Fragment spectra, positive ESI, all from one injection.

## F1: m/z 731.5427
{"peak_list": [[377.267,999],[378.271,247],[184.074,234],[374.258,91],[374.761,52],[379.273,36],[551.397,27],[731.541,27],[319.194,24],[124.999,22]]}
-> Composition C42H76NaO8+; not identified further. Estimated probability 0.99. It comes off at 9.8 min.
Assigned peaks: m/z 184.074 C9H12O4+•; m/z 377.267 C21H38NaO4+; m/z 731.541 precursor

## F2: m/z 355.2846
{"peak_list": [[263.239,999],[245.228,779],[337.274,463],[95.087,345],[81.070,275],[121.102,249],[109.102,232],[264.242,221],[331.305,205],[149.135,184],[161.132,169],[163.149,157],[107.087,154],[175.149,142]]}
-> Likely formula C21H38O4 ([M+H]+, ion C21H39O4+). Likely class: Fatty Acyls. Estimated probability 0.96. It comes off at 9.8 min.
Assigned peaks: m/z 81.070 C6H9+; m/z 107.087 C8H11+; m/z 109.102 C8H13+; m/z 121.102 C9H13+; m/z 163.149 C12H19+ (loss of C9H20O4); m/z 175.149 C13H19+ (loss of C8H20O4); m/z 245.228 C18H29+ (loss of C3H10O4); m/z 263.239 C18H31O+ (loss of C3H8O3)

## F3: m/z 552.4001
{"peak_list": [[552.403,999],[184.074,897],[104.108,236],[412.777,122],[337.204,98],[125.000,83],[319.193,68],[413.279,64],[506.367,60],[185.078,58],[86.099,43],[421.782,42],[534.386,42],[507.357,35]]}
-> lysophosphatidylcholine; LPC 20:0; C28H58NO7P; [M+H]+. It comes off at 9.9 min.
Assigned peaks: m/z 104.108 C5H14NO+; m/z 125.000 C2H6O4P+; m/z 184.074 C5H15NO4P+; m/z 552.403 precursor

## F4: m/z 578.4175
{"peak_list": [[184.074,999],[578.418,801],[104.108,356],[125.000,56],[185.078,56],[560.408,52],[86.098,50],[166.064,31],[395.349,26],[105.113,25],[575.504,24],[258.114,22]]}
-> Lipid: LPC 22:1 (C30H60NO7P, [M+H]+). Double-bond position and branching are not determined. It comes off at 10.1 min.
Assigned peaks: m/z 86.098 C5H12N+; m/z 104.108 C5H14NO+; m/z 125.000 C2H6O4P+; m/z 184.074 C5H15NO4P+; m/z 578.418 precursor

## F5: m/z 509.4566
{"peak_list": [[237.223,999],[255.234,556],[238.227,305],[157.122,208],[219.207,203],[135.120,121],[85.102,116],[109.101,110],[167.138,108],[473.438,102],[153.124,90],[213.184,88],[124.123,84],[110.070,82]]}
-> Composition C32H61O4+; not identified further. Likely class: Fatty Acyls. Estimated probability 0.98. It comes off at 10.2 min.
Assigned peaks: m/z 85.102 C6H13+; m/z 157.122 C9H17O2+; m/z 237.223 C16H29O+; m/z 255.234 C16H31O2+; m/z 473.438 C32H57O2+ (loss of 2 H2O)

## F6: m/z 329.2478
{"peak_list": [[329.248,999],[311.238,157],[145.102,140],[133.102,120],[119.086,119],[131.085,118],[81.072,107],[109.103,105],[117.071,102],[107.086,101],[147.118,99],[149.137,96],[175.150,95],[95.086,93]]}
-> Composition C22H33O2+; not identified further. Estimated probability 1.00. It comes off at 10.2 min.
Assigned peaks: m/z 95.086 C7H11+; m/z 107.086 C8H11+; m/z 109.103 C8H13+; m/z 117.071 C9H9+; m/z 119.086 C9H11+; m/z 131.085 C10H11+ (loss of C12H22O2); m/z 133.102 C10H13+ (loss of C12H20O2); m/z 145.102 C11H13+ (loss of C11H20O2); m/z 147.118 C11H15+ (loss of C11H18O2); m/z 311.238 C22H31O+ (loss of H2O); m/z 329.248 precursor

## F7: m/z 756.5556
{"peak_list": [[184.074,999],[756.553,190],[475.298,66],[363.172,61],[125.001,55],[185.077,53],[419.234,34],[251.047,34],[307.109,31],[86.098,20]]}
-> phosphatidylcholine; PC 34:3; C42H78NO8P; [M+H]+. Only the total of carbons and double bonds is known. It comes off at 10.3 min.
Assigned peaks: m/z 125.001 C2H6O4P+; m/z 184.074 C5H15NO4P+; m/z 363.172 C20H28O4P+; m/z 756.553 precursor

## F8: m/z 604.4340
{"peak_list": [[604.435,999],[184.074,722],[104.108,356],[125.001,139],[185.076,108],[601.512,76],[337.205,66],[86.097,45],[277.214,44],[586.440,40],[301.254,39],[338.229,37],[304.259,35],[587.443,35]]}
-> lysophosphatidylcholine; LPC 24:2; C32H62NO7P; [M+H]+. It comes off at 10.4 min.
Assigned peaks: m/z 86.097 C5H12N+; m/z 104.108 C5H14NO+; m/z 125.001 C2H6O4P+; m/z 184.074 C5H15NO4P+; m/z 301.254 C21H33O+; m/z 604.435 precursor

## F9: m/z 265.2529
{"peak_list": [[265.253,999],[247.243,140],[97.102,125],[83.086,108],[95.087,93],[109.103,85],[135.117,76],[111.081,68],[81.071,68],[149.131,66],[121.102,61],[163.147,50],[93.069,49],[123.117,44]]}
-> Composition C18H33O+; not identified further. Likely class: Fatty Acyls. Estimated probability 1.00. It comes off at 10.4 min.
Assigned peaks: m/z 81.071 C6H9+ (loss of C12H24O); m/z 83.086 C6H11+ (loss of C12H22O); m/z 95.087 C7H11+ (loss of C11H22O); m/z 97.102 C7H13+ (loss of C11H20O); m/z 111.081 C7H11O+ (loss of C11H22); m/z 121.102 C9H13+ (loss of C9H20O); m/z 123.117 C9H15+ (loss of C9H18O); m/z 135.117 C10H15+ (loss of C8H18O); m/z 247.243 C18H31+ (loss of H2O); m/z 265.253 precursor

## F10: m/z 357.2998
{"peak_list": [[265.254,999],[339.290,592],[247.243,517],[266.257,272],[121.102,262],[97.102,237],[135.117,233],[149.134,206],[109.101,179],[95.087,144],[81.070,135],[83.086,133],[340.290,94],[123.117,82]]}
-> MG 18:1, C21H40O4, [M+H]+ (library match). Compound class: monoacylglycerol. It comes off at 10.4 min.
Assigned peaks: m/z 81.070 C6H9+; m/z 83.086 C6H11+; m/z 95.087 C7H11+; m/z 97.102 C7H13+; m/z 109.101 C8H13+; m/z 121.102 C9H13+; m/z 123.117 C9H15+; m/z 135.117 C10H15+; m/z 149.134 C11H17+; m/z 247.243 C18H31+ (loss of C3H10O4); m/z 265.254 C18H33O+ (loss of C3H8O3); m/z 339.290 C21H39O3+ (loss of H2O)

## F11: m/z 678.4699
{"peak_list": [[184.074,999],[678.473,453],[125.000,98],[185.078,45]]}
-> Composition C35H69NO9P+; not identified further. Likely class: Glycerophospholipids. Estimated probability 0.98. It comes off at 10.5 min.
Assigned peaks: m/z 125.000 C2H6O4P+; m/z 184.074 C5H15NO4P+; m/z 678.473 precursor

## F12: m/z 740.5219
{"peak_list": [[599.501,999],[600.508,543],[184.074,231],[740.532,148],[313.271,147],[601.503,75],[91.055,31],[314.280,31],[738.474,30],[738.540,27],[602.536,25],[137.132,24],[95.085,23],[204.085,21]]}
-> Composition C41H75NO8P+; not identified further. Likely class: Glycerophospholipids. Estimated probability 1.00. It comes off at 10.6 min.
Assigned peaks: m/z 184.074 C5H15NO4P+; m/z 740.532 precursor

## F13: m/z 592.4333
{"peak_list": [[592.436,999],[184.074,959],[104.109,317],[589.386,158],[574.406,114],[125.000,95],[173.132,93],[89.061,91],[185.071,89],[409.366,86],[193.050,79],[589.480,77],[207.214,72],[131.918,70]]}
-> [M+H]+ of LPC 23:1, C31H62NO7P (rule-based lipid annotation). Double-bond position and branching are not determined. It comes off at 10.6 min.
Assigned peaks: m/z 104.109 C5H14NO+; m/z 125.000 C2H6O4P+; m/z 184.074 C5H15NO4P+; m/z 193.050 C10H9O4+; m/z 592.436 precursor

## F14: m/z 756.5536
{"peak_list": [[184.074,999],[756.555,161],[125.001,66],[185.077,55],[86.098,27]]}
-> Likely formula C42H78NO8P ([M+H]+, ion C42H79NO8P+). Likely class: Glycerophospholipids. Estimated probability 0.98. It comes off at 11.0 min.
Assigned peaks: m/z 125.001 C2H6O4P+; m/z 184.074 C5H15NO4P+; m/z 756.555 precursor

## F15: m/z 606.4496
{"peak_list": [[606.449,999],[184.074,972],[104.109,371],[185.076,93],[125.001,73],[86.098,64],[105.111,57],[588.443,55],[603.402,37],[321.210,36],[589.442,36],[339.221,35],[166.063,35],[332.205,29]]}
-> lysophosphatidylcholine; LPC 24:1; C32H64NO7P; [M+H]+. Double-bond position and branching are not determined. It comes off at 11.0 min.
Assigned peaks: m/z 86.098 C5H12N+; m/z 125.001 C2H6O4P+; m/z 184.074 C5H15NO4P+; m/z 588.443 C32H63NO6P+ (loss of H2O); m/z 606.449 precursor

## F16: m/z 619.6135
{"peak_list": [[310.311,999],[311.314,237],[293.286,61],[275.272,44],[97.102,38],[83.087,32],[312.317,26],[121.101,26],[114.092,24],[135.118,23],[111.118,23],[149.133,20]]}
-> Composition C40H79N2O2+; not identified further. Estimated probability 0.95. It comes off at 11.2 min.
Assigned peaks: m/z 275.272 C15H35N2O2+; m/z 293.286 C20H37O+; m/z 310.311 C20H40NO+

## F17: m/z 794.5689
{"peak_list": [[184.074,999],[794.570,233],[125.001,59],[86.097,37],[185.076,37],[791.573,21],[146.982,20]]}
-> Likely formula C45H80NO8P ([M+H]+, ion C45H81NO8P+). Likely class: Glycerophospholipids. Estimated probability 0.99. It comes off at 11.2 min.
Assigned peaks: m/z 125.001 C2H6O4P+; m/z 184.074 C5H15NO4P+; m/z 794.570 precursor

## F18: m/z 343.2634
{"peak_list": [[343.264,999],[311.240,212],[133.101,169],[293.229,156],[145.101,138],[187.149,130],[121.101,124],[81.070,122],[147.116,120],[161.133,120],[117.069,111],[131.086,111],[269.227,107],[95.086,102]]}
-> Tentative composition C23H35O2+. Estimated probability 0.80. It comes off at 11.4 min.
Assigned peaks: m/z 81.070 C6H9+; m/z 95.086 C7H11+; m/z 121.101 C9H13+; m/z 131.086 C10H11+; m/z 133.101 C10H13+; m/z 145.101 C11H13+ (loss of C12H22O2); m/z 161.133 C12H17+ (loss of C11H18O2); m/z 187.149 C14H19+ (loss of C9H16O2); m/z 269.227 C20H29+ (loss of C3H6O2); m/z 293.229 C22H29+ (loss of CH6O2); m/z 311.240 C22H31O+ (loss of CH4O); m/z 343.264 precursor

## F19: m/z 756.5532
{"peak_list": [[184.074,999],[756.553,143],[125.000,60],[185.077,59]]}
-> Likely formula C42H78NO8P ([M+H]+, ion C42H79NO8P+). Likely class: Glycerophospholipids. Estimated probability 0.98. It comes off at 11.4 min.
Assigned peaks: m/z 125.000 C2H6O4P+; m/z 184.074 C5H15NO4P+; m/z 756.553 precursor

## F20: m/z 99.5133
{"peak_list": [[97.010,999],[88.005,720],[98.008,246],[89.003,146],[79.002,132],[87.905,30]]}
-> Not annotated. It comes off at 11.5 min.

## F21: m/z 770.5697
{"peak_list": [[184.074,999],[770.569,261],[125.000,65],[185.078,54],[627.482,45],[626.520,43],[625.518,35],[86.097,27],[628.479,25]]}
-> Composition C43H81NO8P+; not identified further. Likely class: Glycerophospholipids. Estimated probability 1.00. It comes off at 11.7 min.
Assigned peaks: m/z 125.000 C2H6O4P+; m/z 184.074 C5H15NO4P+; m/z 626.520 C40H68NO4+ (loss of C3H13O4P); m/z 770.569 precursor

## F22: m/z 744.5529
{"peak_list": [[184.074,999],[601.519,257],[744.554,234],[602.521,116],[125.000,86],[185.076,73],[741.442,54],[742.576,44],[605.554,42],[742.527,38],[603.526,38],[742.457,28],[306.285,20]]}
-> Composition C41H79NO8P+; not identified further. Likely class: Glycerophospholipids. Estimated probability 0.99. It comes off at 11.8 min.
Assigned peaks: m/z 125.000 C2H6O4P+; m/z 184.074 C5H15NO4P+; m/z 605.554 C39H73O4+ (loss of C2H6NO4P); m/z 744.554 precursor

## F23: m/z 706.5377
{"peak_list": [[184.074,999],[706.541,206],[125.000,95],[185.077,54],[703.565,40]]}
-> Lipid: PC 30:0 (C38H76NO8P, [M+H]+). Sum composition; the individual chains are not resolved. It comes off at 11.8 min.
Assigned peaks: m/z 125.000 C2H6O4P+; m/z 184.074 C5H15NO4P+; m/z 706.541 precursor

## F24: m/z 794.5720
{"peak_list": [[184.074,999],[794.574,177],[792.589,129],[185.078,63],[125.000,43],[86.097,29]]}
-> Composition C45H81NO8P+; not identified further. Likely class: Glycerophospholipids. Estimated probability 1.00. It comes off at 11.8 min.
Assigned peaks: m/z 125.000 C2H6O4P+; m/z 184.074 C5H15NO4P+; m/z 794.574 precursor

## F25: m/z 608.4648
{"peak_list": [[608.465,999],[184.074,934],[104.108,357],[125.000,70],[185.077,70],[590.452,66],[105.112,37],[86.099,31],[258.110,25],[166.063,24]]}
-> lysophosphatidylcholine; LPC 24:0; C32H66NO7P; [M+H]+. Branching and the place of the chain on the backbone are not determined. It comes off at 11.9 min.
Assigned peaks: m/z 104.108 C5H14NO+; m/z 125.000 C2H6O4P+; m/z 184.074 C5H15NO4P+; m/z 608.465 precursor

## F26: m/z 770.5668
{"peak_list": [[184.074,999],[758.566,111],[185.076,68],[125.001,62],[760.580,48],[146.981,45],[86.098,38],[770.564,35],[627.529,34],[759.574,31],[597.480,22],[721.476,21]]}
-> Likely formula C43H80NO8P ([M+H]+, ion C43H81NO8P+). Likely class: Glycerophospholipids. Estimated probability 0.95. It comes off at 12.5 min.
Assigned peaks: m/z 125.001 C2H6O4P+; m/z 184.074 C5H15NO4P+

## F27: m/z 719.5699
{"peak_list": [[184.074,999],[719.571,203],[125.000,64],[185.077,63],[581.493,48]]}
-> Likely formula C39H79N2O7P ([M+H]+, ion C39H80N2O7P+). Estimated probability 0.91. It comes off at 12.7 min.
Assigned peaks: m/z 125.000 C2H6O4P+; m/z 184.074 C5H15NO4P+; m/z 719.571 precursor

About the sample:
Source: Mus musculus
Instrument: maXis 4G
Setting: germ-free
Material: peripheral blood plasma
Extract: methanol
Dose: undiluted
Title: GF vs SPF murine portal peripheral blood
